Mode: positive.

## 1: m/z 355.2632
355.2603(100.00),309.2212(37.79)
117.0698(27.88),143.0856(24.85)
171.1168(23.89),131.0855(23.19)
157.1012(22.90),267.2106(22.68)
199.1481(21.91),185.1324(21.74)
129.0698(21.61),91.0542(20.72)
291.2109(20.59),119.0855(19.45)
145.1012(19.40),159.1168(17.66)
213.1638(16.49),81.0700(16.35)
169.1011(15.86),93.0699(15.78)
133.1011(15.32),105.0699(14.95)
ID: Not annotated. It comes off at 444 s.

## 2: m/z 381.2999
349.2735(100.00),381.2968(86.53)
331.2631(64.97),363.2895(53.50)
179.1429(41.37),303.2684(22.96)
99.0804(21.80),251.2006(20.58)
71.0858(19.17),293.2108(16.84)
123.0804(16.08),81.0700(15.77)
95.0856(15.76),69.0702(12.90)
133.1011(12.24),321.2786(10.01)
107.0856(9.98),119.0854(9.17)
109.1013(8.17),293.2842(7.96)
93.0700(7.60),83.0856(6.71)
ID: Unknown. It comes off at 445 s.

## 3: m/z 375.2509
375.2508(100.00) [C21H36NaO4+ (precursor)],357.2400(58.64) [C21H34NaO3+ loss of H2O]
343.2243(45.63) [C20H32NaO3+ loss of CH4O],105.0700(7.75) [C8H9+]
86.0602(5.47),145.1010(5.23) [C11H13+]
106.0733(3.06),93.0698(2.83) [C7H9+]
81.0699(2.76) [C6H9+],119.0857(2.76) [C9H11+]
347.2560(2.66) [C20H36NaO3+ loss of CO],95.0855(2.60) [C7H11+]
311.3138(2.60),86.0967(2.41)
62.0603(2.34),67.0546(2.05)
107.0853(2.01),159.1169(1.93)
131.0854(1.90),133.1013(1.87)
121.1010(1.63),117.0697(1.55)
ID: C21H36NaO4+; most likely C21H36O4 as [M+Na]+. No structure assigned. (p = 0.93). It comes off at 445 s.

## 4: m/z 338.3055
62.0605(100.00) [C2H8NO+],338.3056(13.45) [C21H40NO2+ (precursor)]
95.0855(11.77) [C7H11+],81.0700(10.76) [C6H9+]
67.0546(7.85) [C5H7+],109.1011(6.69) [C8H13+]
320.2945(4.87) [C21H38NO+ loss of H2O],69.0702(3.75)
83.0856(3.25),123.1167(3.17)
74.0602(3.14),321.2779(3.10)
93.0701(2.88),121.1012(2.83)
55.0548(2.57),107.0856(2.18)
60.0448(2.16),97.1012(2.11)
ID: Level 3: NAE 19:2 | C21H39NO2 | [M+H]+. It comes off at 441 s.

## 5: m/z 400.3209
62.0605(100.00) [C2H8NO+],86.0965(65.04)
105.0699(54.69) [C8H9+],122.0964(53.08) [C8H12N+]
400.3228(38.75) [C26H42NO2+ (precursor)],95.0855(14.42) [C7H11+]
81.0700(13.56) [C6H9+],131.0854(10.51) [C10H11+]
93.0699(9.64) [C7H9+],67.0546(9.14) [C5H7+]
133.1013(8.33) [C10H13+],368.2588(8.23)
121.1012(8.13) [C9H13+],119.0856(8.02) [C9H11+]
173.1324(7.48) [C13H17+],145.1013(7.45) [C11H13+]
91.0541(7.09) [C7H7+],107.0856(6.88) [C8H11+]
79.0545(6.79) [C6H7+],339.2683(6.62) [C24H35O+ loss of C2H7NO]
120.0807(6.43) [C8H10N+],109.1010(6.38) [C8H13+]
ID: Lipid: NAE 24:6 (C26H41NO2, [M+H]+). It comes off at 448 s.

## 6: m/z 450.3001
120.0808(100.00) [C8H10N+],166.0862(79.93) [C9H12NO2+]
285.2214(16.04) [C20H29O+ loss of C9H11NO2],267.2107(10.11) [C20H27+ loss of C9H13NO3]
201.1637(9.65) [C15H21+],450.2990(8.11) [C29H40NO3+ (precursor)]
131.0856(7.65) [C10H11+],145.1010(6.12) [C11H13+]
133.1010(5.89) [C10H13+],159.1168(5.60) [C12H15+]
81.0700(5.58) [C6H9+],93.0699(5.22) [C7H9+]
173.1324(5.07) [C13H17+],121.1012(5.00)
67.0545(4.96),119.0855(4.85) [C9H11+]
187.1482(4.76) [C14H19+],107.0855(4.54) [C8H11+]
105.0700(4.32) [C8H9+],135.1168(4.32) [C10H15+]
243.2109(4.06) [C18H27+],91.0542(4.00) [C7H7+]
ID: Lipid FA 20:5 amide of phenylalanine (C29H39NO3, [M+H]+), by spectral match. It comes off at 452 s.

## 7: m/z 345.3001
95.0856(100.00) [C7H11+],81.0701(97.05) [C6H9+]
105.0699(71.11) [C8H9+],119.0854(64.68) [C9H11+]
109.1012(60.43) [C8H13+],67.0546(59.12) [C5H7+]
69.0702(56.99) [C5H9+],83.0856(49.91) [C6H11+]
133.1011(47.65) [C10H13+],131.0855(47.31) [C10H11+]
93.0700(45.13) [C7H9+],71.0859(38.42) [C5H11+]
299.2012(35.45),107.0855(35.19) [C8H11+]
177.1275(35.12) [C12H17O+ loss of C8H24O3],161.1329(34.93) [C12H17+ loss of C8H24O4]
91.0542(34.88) [C7H7+],145.1011(32.36) [C11H13+]
55.0548(31.39) [C4H7+],147.1172(29.80) [C11H15+ loss of C9H26O4]
143.0856(27.91),135.0807(27.82) [C9H11O+]
ID: Tentative composition C20H41O4+. (p = 0.54). It comes off at 443 s.

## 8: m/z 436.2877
150.0583(100.00) [C5H12NO2S+],104.0528(52.73) [C4H10NS+]
133.0317(37.50) [C5H9O2S+],56.0499(14.69) [C3H6N+]
287.2368(12.83) [C20H31O+ loss of C5H11NO2S],436.2849(9.64) [C25H42NO3S+ (precursor)]
388.2846(8.51) [C24H38NO3+ loss of CH4S],133.1011(6.14) [C10H13+]
119.0855(5.93) [C9H11+],175.1481(5.82) [C13H19+]
81.0700(5.38) [C6H9+],105.0699(5.21) [C8H9+]
95.0855(5.19) [C7H11+],121.1011(5.11) [C9H13+]
161.1324(5.04) [C12H17+],189.1636(4.66) [C14H21+]
337.2538(4.66),93.0699(4.61) [C7H9+]
147.1166(3.84),269.2262(3.80)
61.0110(3.74),102.0549(3.59)
ID: C25H42NO3S+; most likely C25H41NO3S as [M+H]+. No structure assigned. Likely class: Carboxylic acids and derivatives. (p = 0.95). It comes off at 448 s.

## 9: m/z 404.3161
72.0810(100.00) [C4H10N+],118.0862(92.38) [C5H12NO2+]
404.3186(16.63) [C25H42NO3+ (precursor)],287.2368(15.06) [C20H31O+ loss of C5H11NO2]
105.0699(5.94) [C8H9+],175.1481(5.77) [C13H19+]
133.1011(5.55) [C10H13+],119.0855(5.49) [C9H11+]
121.1011(5.48) [C9H13+],358.3103(5.21) [C24H40NO+ loss of CH2O2]
269.2265(4.64) [C20H29+ loss of C5H13NO3],189.1635(4.49) [C14H21+]
95.0855(4.45) [C7H11+],161.1325(4.44) [C12H17+]
55.0547(4.44) [C4H7+],135.1167(4.16) [C10H15+]
147.1167(3.97),81.0700(3.83)
163.1481(3.66),93.0699(3.50)
149.1323(3.39),107.0854(3.13)
ID: C25H42NO3+; most likely C25H41NO3 as [M+H]+. No structure assigned. Likely class: Carboxylic acids and derivatives. (p = 0.93). It comes off at 451 s.

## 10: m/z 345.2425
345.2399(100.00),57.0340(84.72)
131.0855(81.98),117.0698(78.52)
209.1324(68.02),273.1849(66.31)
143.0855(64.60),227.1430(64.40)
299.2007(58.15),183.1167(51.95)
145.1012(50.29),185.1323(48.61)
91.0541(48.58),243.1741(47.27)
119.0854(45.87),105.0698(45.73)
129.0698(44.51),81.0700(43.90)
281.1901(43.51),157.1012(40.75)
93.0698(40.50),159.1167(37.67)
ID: No confident match or formula. It comes off at 447 s.

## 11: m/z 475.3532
86.0965(100.00) [C5H12N+],132.1019(63.04) [C6H14NO2+]
143.1179(28.27) [C7H15N2O+],316.2634(19.47) [C21H34NO+ loss of C7H13NO3]
72.0811(14.77),344.2584(14.62) [C22H34NO2+ loss of C6H13NO2]
189.1235(14.03) [C8H17N2O3+],203.1796(9.70) [C15H23+]
287.2371(8.30) [C20H31O+ loss of C8H16N2O3],119.0856(8.06) [C9H11+]
81.0701(7.61) [C6H9+],105.0699(7.31) [C8H9+]
95.0856(6.76) [C7H11+],133.1012(6.67) [C10H13+]
91.0542(6.52) [C7H7+],269.2264(6.20) [C20H29+]
67.0546(5.63) [C5H7+],171.1159(5.29) [C13H15+]
118.0863(4.90),131.0855(4.68) [C10H11+]
147.1168(4.49) [C11H15+],145.1011(4.40) [C11H13+]
ID: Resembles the [M+H]+ spectrum of FA 20:4 amide of leucine (m/z 418.3316); the precursor differs by +C2H3NO. Ion C28H47N2O4+, neutral C28H46N2O4. The formula is firmer than the structure. It comes off at 444 s.

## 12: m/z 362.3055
62.0605(100.00) [C2H8NO+],362.3064(31.10) [C23H40NO2+ (precursor)]
301.2529(22.07) [C21H33O+ loss of C2H7NO],72.0811(15.11) [C4H10N+]
95.0855(14.88) [C7H11+],119.0856(14.36) [C9H11+]
93.0699(14.07) [C7H9+],81.0700(13.75) [C6H9+]
121.1011(13.32) [C9H13+],217.1952(13.26) [C16H25+ loss of C7H15NO2]
67.0546(12.63) [C5H7+],105.0700(12.45) [C8H9+]
133.1010(11.87) [C10H13+],283.2412(11.44) [C21H31+ loss of C2H9NO2]
107.0856(9.99) [C8H11+],259.2419(9.96) [C19H31+ loss of C4H9NO2]
131.0855(9.58) [C10H11+],91.0543(9.46) [C7H7+]
109.1014(8.49) [C8H13+],135.1169(8.27) [C10H15+]
147.1169(8.25) [C11H15+],79.0544(7.59) [C6H7+]
ID: Lipid: NAE 21:4 (C23H39NO2, [M+H]+). It comes off at 443 s.

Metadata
Source given for the study: environmental samples
Instrument: Q Exactive
Method: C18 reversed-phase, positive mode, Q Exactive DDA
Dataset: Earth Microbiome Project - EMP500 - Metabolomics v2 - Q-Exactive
